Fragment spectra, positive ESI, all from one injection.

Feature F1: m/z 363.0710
57.071 7%;
149.023 18% (C8H5O3+);
225.076 7%;
225.127 5%;
243.138 6%;
251.047 8%;
253.159 7%;
271.060 8% (C15H11O5+ loss of C2H4O4);
271.169 7%;
285.148 7%;
299.055 79% (C16H11O6+ loss of CH2O2 + H2O);
301.180 16%;
303.050 24% (C15H11O7+ loss of C2H4O2);
309.185 14%;
317.065 14% (C16H13O7+ loss of CH2O2);
327.050 17% (C17H11O7+ loss of 2 H2O);
327.195 42%;
344.193 6%;
345.060 47% (C17H13O8+ loss of H2O);
345.171 10%;
345.206 40%;
363.071 100% (C17H15O9+ (precursor))
Interpretation: The ion is C17H15O9+. Eluted at 25.9 min.

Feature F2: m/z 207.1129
59.050 5% (C3H7O+);
72.045 7% (C3H6NO+);
73.065 64% (C4H9O+);
114.055 100% (C5H8NO2+ loss of C6H7N);
120.081 6% (C8H10N+ loss of C3H5NO2);
130.065 7% (C9H8N+ loss of C2H7NO2);
131.107 6%;
137.107 29% (C8H13N2+ loss of C3H2O2);
146.060 4% (C9H8NO+ loss of C2H7NO);
147.092 26% (C9H11N2+ loss of C2H4O2);
148.076 83% (C9H10NO+ loss of C2H5NO);
149.023 11%;
149.096 4% (C10H13O+ loss of CH2N2O);
150.027 20%;
161.060 4% (C10H9O2+ loss of CH6N2);
161.107 22% (C10H13N2+ loss of CH2O2);
165.102 26% (C9H13N2O+ loss of C2H2O);
179.070 4%;
179.118 25% (C10H15N2O+ loss of CO);
189.055 16%;
189.164 5%;
207.113 8% (C11H15N2O2+ (precursor))
Interpretation: The ion is C11H15N2O2+. Eluted at 26.1 min.

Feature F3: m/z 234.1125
86.061 100% (C4H8NO+);
101.060 3%;
112.076 4% (C6H10NO+);
113.079 4%;
114.055 95% (C5H8NO2+);
145.966 6%;
147.080 4% (C10H11O+ loss of C3H5NO2);
155.070 4%;
164.984 4%;
173.081 8%;
174.055 5% (C10H8NO2+ loss of C3H8O);
174.091 67% (C11H12NO+ loss of C2H4O2);
175.075 11% (C11H11O2+ loss of C2H5NO);
191.971 5%;
192.102 71% (C11H14NO2+ loss of C2H2O);
192.979 7%;
194.081 5% (C10H12NO3+ loss of C3H4);
202.050 3%;
207.065 3%;
215.082 4%;
217.107 35%;
234.112 9% (C13H16NO3+ (precursor))
Interpretation: Likely formula C13H15NO3 ([M+H]+, ion C13H16NO3+). Eluted at 26.7 min.

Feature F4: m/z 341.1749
173.117 33% (C9H17O3+);
209.132 12% (C16H17+);
221.132 40% (C17H17+);
235.148 24% (C18H19+);
239.143 22% (C17H19O+);
251.143 24% (C18H19O+ loss of C3H6O3);
253.159 22% (C18H21O+ loss of C3H4O3);
263.143 22% (C19H19O+ loss of C2H6O3);
267.138 19% (C18H19O2+ loss of C3H6O2);
267.174 12% (C19H23O+ loss of C2H2O3);
277.159 19% (C20H21O+ loss of CH2O2 + H2O);
281.154 39% (C19H21O2+ loss of C2H4O2);
285.279 12%;
295.169 32% (C20H23O2+ loss of CH2O2);
297.185 78% (C20H25O2+ loss of CO2);
301.141 13%;
305.153 16% (C21H21O2+ loss of 2 H2O);
305.190 19%;
313.180 28% (C20H25O3+ loss of CO);
323.164 50% (C21H23O3+ loss of H2O);
323.201 46%;
341.175 100% (C21H25O4+ (precursor))
Interpretation: The ion is C21H25O4+. Eluted at 27.0 min.

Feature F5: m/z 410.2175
237.127 6%;
249.127 4%;
251.143 27% (C18H19O+);
267.138 4% (C18H19O2+);
269.153 22% (C18H21O2+);
270.161 4%;
279.138 29% (C19H19O2+);
283.133 6% (C18H19O3+);
285.087 4%;
285.148 5% (C18H21O3+);
293.153 7% (C20H21O2+);
297.148 28% (C19H21O3+);
311.164 14% (C20H23O3+ loss of CH9NO4);
313.143 4% (C19H21O4+ loss of C2H11NO3);
315.159 7% (C19H23O4+ loss of C2H9NO3);
321.148 5% (C21H21O3+ loss of H11NO4);
329.174 100% (C20H25O4+ loss of CH7NO3);
330.178 6%;
339.159 19% (C21H23O4+ loss of H9NO3);
356.087 7%;
357.169 23% (C21H25O5+ loss of 2 H2O + NH3);
375.180 5% (C21H27O6+ loss of H2O + NH3)
Interpretation: Likely formula C21H28O7 ([M+NH4]+, ion C21H32NO7+). Eluted at 26.5 min.

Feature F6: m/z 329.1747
98.985 39%;
171.117 3% (C13H15+);
174.992 10%;
176.989 4%;
195.029 4%;
209.132 9% (C16H17+);
221.133 4% (C17H17+);
223.148 5% (C17H19+);
239.143 3% (C17H19O+ loss of C3H6O3);
251.143 6% (C18H19O+ loss of C2H6O3);
257.153 21% (C17H21O2+ loss of C3H4O2);
265.159 3% (C19H21O+ loss of CH2O2 + H2O);
267.174 3% (C19H23O+ loss of CH2O3);
269.153 49% (C18H21O2+ loss of C2H4O2);
270.161 17% (C18H22O2+•);
283.169 6% (C19H23O2+ loss of CH2O2);
285.185 7% (C19H25O2+ loss of CO2);
293.154 5% (C20H21O2+ loss of 2 H2O);
293.190 7%;
311.164 10% (C20H23O3+ loss of H2O);
311.200 13%;
329.174 100% (C20H25O4+ (precursor))
Interpretation: The ion is C20H25O4+. Eluted at 26.7 min.

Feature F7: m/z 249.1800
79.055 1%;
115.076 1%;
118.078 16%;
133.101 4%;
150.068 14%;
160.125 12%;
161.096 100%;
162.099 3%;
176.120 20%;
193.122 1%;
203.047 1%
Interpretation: No confident match or formula. Eluted at 26.9 min.

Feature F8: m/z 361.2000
163.075 19% (C10H11O2+);
185.117 23% (C10H17O3+);
237.127 19%;
265.159 19% (C19H21O+ loss of C2H8O4);
269.153 17% (C18H21O2+ loss of C3H8O3);
279.174 23% (C20H23O+ loss of CH6O4);
281.153 17% (C19H21O2+ loss of C2H8O3);
283.133 16% (C18H19O3+ loss of C3H10O2);
283.169 30% (C19H23O2+ loss of C2H6O3);
286.188 17%;
287.164 19% (C18H23O3+ loss of C3H6O2);
297.185 26% (C20H25O2+ loss of CH2O2 + H2O);
301.180 38% (C19H25O3+ loss of C2H4O2);
307.169 42% (C21H23O2+ loss of 3 H2O);
313.180 19% (C20H25O3+ loss of CH4O2);
315.196 21% (C20H27O3+ loss of CH2O2);
324.205 15%;
325.180 68% (C21H25O3+ loss of 2 H2O);
342.214 53%;
343.157 16%;
343.190 100% (C21H27O4+ loss of H2O);
361.200 49% (C21H29O5+ (precursor))
Interpretation: The ion is C21H29O5+. Class: Steroids and steroid derivatives. Eluted at 26.1 min.

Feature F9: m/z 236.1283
88.076 20% (C4H10NO+);
100.076 2%;
107.049 21% (C7H7O+);
130.086 25% (C6H12NO2+);
142.086 3%;
159.080 2%;
176.107 7% (C11H14NO+ loss of C2H4O2);
177.091 3%;
194.118 100% (C11H16NO2+ loss of C2H2O);
195.121 4%;
207.065 3%;
218.118 1%;
236.128 13% (C13H18NO3+ (precursor))
Interpretation: Likely formula C13H17NO3 ([M+H]+, ion C13H18NO3+). Eluted at 25.8 min.

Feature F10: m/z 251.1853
57.034 3%;
59.050 100% (C3H7O+);
117.091 30% (C6H13O2+);
120.045 3%;
120.057 23%;
137.107 3%;
138.055 3%;
149.023 31%;
152.047 21%;
161.096 6%;
162.099 10%;
163.075 7%;
175.133 3%;
177.055 10%;
177.123 2%;
178.099 4%;
179.118 2%;
191.070 6%;
209.092 3%;
233.081 15%;
233.190 2%;
251.186 4% (C12H27O5+ (precursor))
Interpretation: Likely formula C12H26O5 ([M+H]+, ion C12H27O5+). Class: Organooxygen compounds. Eluted at 26.3 min.
Candidates for C12H26O5 [M+H]+, with the chance of each: Tetrapropylene glycol, CC(O)COC(C)COC(C)COC(C)CO 0.48; CC(O)COC(C)COCC(C)OCC(C)O 0.04; something else 0.48

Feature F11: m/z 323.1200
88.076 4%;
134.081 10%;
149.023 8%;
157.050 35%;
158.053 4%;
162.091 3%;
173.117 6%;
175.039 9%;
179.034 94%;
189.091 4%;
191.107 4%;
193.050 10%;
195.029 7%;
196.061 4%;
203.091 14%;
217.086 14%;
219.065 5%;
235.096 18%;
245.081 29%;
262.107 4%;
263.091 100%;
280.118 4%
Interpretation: No annotation. Eluted at 26.2 min.

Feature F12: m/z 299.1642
95.086 7% (C7H11+);
157.101 6% (C12H13+);
171.080 5% (C12H11O+);
171.116 5% (C13H15+);
185.096 6% (C13H13O+);
193.049 9%;
211.058 9%;
221.132 12% (C17H17+ loss of C2H6O3);
225.074 6%;
225.127 16% (C16H17O+ loss of C3H6O2);
235.148 6% (C18H19+ loss of CH2O2 + H2O);
237.076 13%;
239.143 14% (C17H19O+ loss of C2H4O2);
253.159 9% (C18H21O+ loss of CH2O2);
257.247 5%;
263.143 13% (C19H19O+ loss of 2 H2O);
263.180 6%;
270.112 7%;
271.078 6%;
281.153 27% (C19H21O2+ loss of H2O);
281.189 15%;
299.164 100% (C19H23O3+ (precursor))
Interpretation: The ion is C19H23O3+. Eluted at 27.1 min.

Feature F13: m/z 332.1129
98.985 6%;
172.076 4% (C11H10NO+);
200.070 10% (C12H10NO2+);
212.071 4% (C13H10NO2+);
226.086 3%;
228.065 100% (C13H10NO3+);
229.069 4%;
240.102 5% (C15H14NO2+ loss of C2H4O4);
242.081 5% (C14H12NO3+ loss of C3H6O3);
252.102 3%;
256.060 10% (C14H10NO4+ loss of C3H8O2);
258.076 3%;
268.097 11% (C16H14NO3+ loss of CH2O2 + H2O);
270.076 8% (C15H12NO4+ loss of C2H6O2);
287.055 10% (C15H11O6+ loss of C2H7N);
295.169 3%;
296.091 3%;
308.899 3%;
313.180 6%;
314.101 3%;
315.050 6%;
315.195 4%
Interpretation: The ion is C17H18NO6+. Eluted at 27.1 min.

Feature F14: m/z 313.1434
91.055 100% (C7H7+);
92.058 1%;
149.023 51% (C8H5O3+);
211.148 2%;
253.141 1%;
253.159 3%;
295.169 2%
Interpretation: The ion is C19H21O4+. Eluted at 27.1 min.

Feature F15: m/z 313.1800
91.055 100% (C7H7+);
92.058 3%;
149.023 50% (C8H5O3+);
150.027 1%;
211.148 2%;
253.141 1%;
253.158 4%;
295.169 2%;
313.179 13% (C20H25O3+ (precursor))
Interpretation: The ion is C20H25O3+. Eluted at 27.0 min.

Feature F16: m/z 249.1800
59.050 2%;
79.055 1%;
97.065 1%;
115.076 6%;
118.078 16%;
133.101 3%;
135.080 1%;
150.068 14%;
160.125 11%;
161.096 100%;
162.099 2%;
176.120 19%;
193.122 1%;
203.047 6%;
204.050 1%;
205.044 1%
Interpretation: Unknown. Eluted at 26.1 min.

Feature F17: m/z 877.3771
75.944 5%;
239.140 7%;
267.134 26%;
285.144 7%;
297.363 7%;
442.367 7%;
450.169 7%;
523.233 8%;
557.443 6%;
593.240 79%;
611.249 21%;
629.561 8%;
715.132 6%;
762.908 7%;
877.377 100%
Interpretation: Unknown. Eluted at 26.8 min.

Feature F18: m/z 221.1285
137.107 14% (C8H13N2+ loss of C4H4O2);
152.057 10%;
161.107 44% (C10H13N2+ loss of C2H4O2);
162.111 1%;
164.057 4%;
179.118 100% (C10H15N2O+ loss of C2H2O);
180.121 3%;
205.159 1%;
221.130 1% (C12H17N2O2+ (precursor))
Interpretation: Likely formula C12H16N2O2 ([M+H]+, ion C12H17N2O2+). Eluted at 26.6 min.
Candidates for C12H16N2O2 [M+H]+, with the chance of each: N-(2-acetamido-4,5-dimethylphenyl)acetamide, CC(=O)Nc1cc(C)c(C)cc1NC(C)=O 0.30; something else 0.70

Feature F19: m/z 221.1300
59.050 1%;
87.045 3%;
95.086 1%;
111.081 1%;
137.107 14% (C8H13N2+ loss of C4H4O2);
153.091 1%;
161.107 43% (C10H13N2+ loss of C2H4O2);
162.111 1%;
165.091 2%;
175.148 1%;
179.118 100% (C10H15N2O+ loss of C2H2O);
180.121 3%;
193.159 3%;
203.070 1%;
203.179 2%;
205.159 4%;
221.130 2% (C12H17N2O2+ (precursor))
Interpretation: Likely formula C12H16N2O2 ([M+H]+, ion C12H17N2O2+). Eluted at 26.1 min.
Candidates for C12H16N2O2 [M+H]+, with the chance of each: N-(2-acetamido-4,5-dimethylphenyl)acetamide, CC(=O)Nc1cc(C)c(C)cc1NC(C)=O 0.30; something else 0.70

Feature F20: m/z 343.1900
71.086 17% (C5H11+);
101.024 88% (C4H5O3+);
119.034 42% (C4H7O4+);
133.086 26%;
163.075 66% (C10H11O2+);
251.143 14% (C18H19O+ loss of C3H8O3);
253.159 21% (C18H21O+ loss of C3H6O3);
261.163 16% (C20H21+ loss of CH6O4);
265.159 19% (C19H21O+ loss of C2H6O3);
269.154 25% (C18H21O2+ loss of C3H6O2);
279.174 24% (C20H23O+ loss of CH2O2 + H2O);
283.060 28%;
283.133 16% (C18H19O3+ loss of C3H8O);
283.152 24%;
283.169 41% (C19H23O2+ loss of C2H4O2);
297.185 30% (C20H25O2+ loss of CH2O2);
299.165 15% (C19H23O3+ loss of C2H4O);
300.181 18%;
301.141 36%;
307.169 39% (C21H23O2+ loss of 2 H2O);
325.180 74% (C21H25O3+ loss of H2O);
343.191 100% (C21H27O4+ (precursor))
Interpretation: The ion is C21H27O4+. Eluted at 25.6 min.

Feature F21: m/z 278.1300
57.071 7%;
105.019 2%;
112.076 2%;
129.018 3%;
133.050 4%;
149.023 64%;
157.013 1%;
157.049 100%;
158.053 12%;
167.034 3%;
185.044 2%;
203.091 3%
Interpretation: Unknown. Eluted at 26.0 min.

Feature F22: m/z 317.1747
125.060 4% (C7H9O2+);
135.080 4% (C9H11O+);
137.060 3% (C8H9O2+);
197.096 3% (C14H13O+);
199.111 3%;
221.133 4% (C17H17+ loss of C2H8O4);
225.128 3% (C16H17O+ loss of C3H8O3);
239.143 4% (C17H19O+ loss of C2H6O3);
243.139 2% (C16H19O2+ loss of C3H6O2);
252.101 3%;
253.159 6% (C18H21O+ loss of CH2O2 + H2O);
255.086 7%;
257.117 3% (C16H17O3+ loss of C3H8O);
263.143 6% (C19H19O+ loss of 3 H2O);
271.169 5% (C18H23O2+ loss of CH2O2);
280.177 3%;
281.154 11% (C19H21O2+ loss of 2 H2O);
281.190 3%;
284.086 6%;
299.164 32% (C19H23O3+ loss of H2O);
299.200 4%;
317.175 100% (C19H25O4+ (precursor))
Interpretation: The ion is C19H25O4+. Eluted at 26.8 min.

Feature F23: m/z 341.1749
103.076 16% (C5H11O2+);
173.117 19% (C9H17O3+);
221.132 26% (C17H17+);
235.148 23% (C18H19+);
239.143 16% (C17H19O+);
251.143 15% (C18H19O+ loss of C3H6O3);
252.146 13%;
253.159 22% (C18H21O+ loss of C3H4O3);
263.143 16% (C19H19O+ loss of C2H6O3);
267.138 14% (C18H19O2+ loss of C3H6O2);
267.174 15% (C19H23O+ loss of C2H2O3);
277.158 20% (C20H21O+ loss of CH2O2 + H2O);
281.154 33% (C19H21O2+ loss of C2H4O2);
295.169 28% (C20H23O2+ loss of CH2O2);
297.185 83% (C20H25O2+ loss of CO2);
301.141 16%;
305.154 13% (C21H21O2+ loss of 2 H2O);
305.190 16%;
313.180 19% (C20H25O3+ loss of CO);
323.164 51% (C21H23O3+ loss of H2O);
323.200 44%;
341.175 100% (C21H25O4+ (precursor))
Interpretation: The ion is C21H25O4+. Eluted at 26.4 min.

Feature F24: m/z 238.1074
59.050 3% (C3H7O+);
87.045 1%;
89.060 1%;
91.055 3% (C7H7+);
95.086 1%;
105.034 3% (C7H5O+);
109.101 1%;
115.076 1%;
163.075 8% (C10H11O2+ loss of C2H5NO2);
163.977 1%;
177.992 4%;
178.050 1%;
179.034 2% (C9H7O4+ loss of C3H9N);
179.070 1%;
193.050 2% (C10H9O4+ loss of C2H7N);
195.121 2%;
196.060 1%;
220.062 1%;
220.097 37% (C12H14NO3+ loss of H2O);
221.081 1%;
221.100 1%;
238.107 100% (C12H16NO4+ (precursor))
Interpretation: The ion is C12H16NO4+. Eluted at 26.6 min.

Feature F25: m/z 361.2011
137.060 16% (C8H9O2+);
163.075 23% (C10H11O2+);
253.158 13% (C18H21O+);
261.164 15% (C20H21+);
265.159 16% (C19H21O+ loss of C2H8O4);
269.153 19% (C18H21O2+ loss of C3H8O3);
279.174 24% (C20H23O+ loss of CH6O4);
283.060 13%;
283.133 18% (C18H19O3+ loss of C3H10O2);
283.170 27% (C19H23O2+ loss of C2H6O3);
287.164 12% (C18H23O3+ loss of C3H6O2);
289.159 13% (C21H21O+ loss of H8O4);
297.185 29% (C20H25O2+ loss of CH2O2 + H2O);
301.180 25% (C19H25O3+ loss of C2H4O2);
307.169 32% (C21H23O2+ loss of 3 H2O);
313.180 65% (C20H25O3+ loss of CH4O2);
315.196 25% (C20H27O3+ loss of CH2O2);
325.180 80% (C21H25O3+ loss of 2 H2O);
342.214 15%;
343.190 100% (C21H27O4+ loss of H2O);
344.112 17%;
361.200 28% (C21H29O5+ (precursor))
Interpretation: The ion is C21H29O5+. Class: Steroids and steroid derivatives. Eluted at 25.6 min.

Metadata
Organism: Aspergillus nidulans
Acquired on: Q Exactive
Preparation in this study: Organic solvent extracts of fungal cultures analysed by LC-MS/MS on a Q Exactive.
Run details: genotype: wild type; strain: FGSC A4; extract: organic solvent extract
Dataset: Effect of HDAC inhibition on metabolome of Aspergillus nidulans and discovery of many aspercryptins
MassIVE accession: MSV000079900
